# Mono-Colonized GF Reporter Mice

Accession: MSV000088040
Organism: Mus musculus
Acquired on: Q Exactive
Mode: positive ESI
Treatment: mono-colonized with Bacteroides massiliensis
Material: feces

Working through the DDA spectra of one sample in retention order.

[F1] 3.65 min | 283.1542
169.086 363 C9H13O3+
137.097 346
123.081 999
121.101 433
113.060 423 C6H9O2+
111.081 335 C7H11O+
111.044 351 C6H7O2+
109.065 527 C7H9O+
97.065 594 C6H9O+
95.086 319 C7H11+
Result: Composition C15H23O5+; not identified further. (p = 0.99)

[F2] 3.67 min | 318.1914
157.086 380 C8H13O3+
137.096 141
123.081 166
115.076 291 C6H11O2+
109.101 115 C8H13+
109.065 135 C7H9O+
101.060 265 C5H9O2+
99.044 999 C5H7O2+
97.065 618 C6H9O+
95.086 174 C7H11+
Result: Composition C15H28NO6+; not identified further. (p = 0.98)

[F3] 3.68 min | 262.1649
169.086 626 C9H13O3+ (loss of C3H11NO2)
123.081 819
115.076 455 C6H11O2+
111.081 471 C7H11O+
101.060 731 C5H9O2+
97.065 999 C6H9O+
85.065 648 C5H9O+
71.049 467 C4H7O+
59.050 480 C3H7O+
57.034 368 C3H5O+
Result: Likely formula C12H20O5 ([M+NH4]+, ion C12H24NO5+). (p = 0.93)
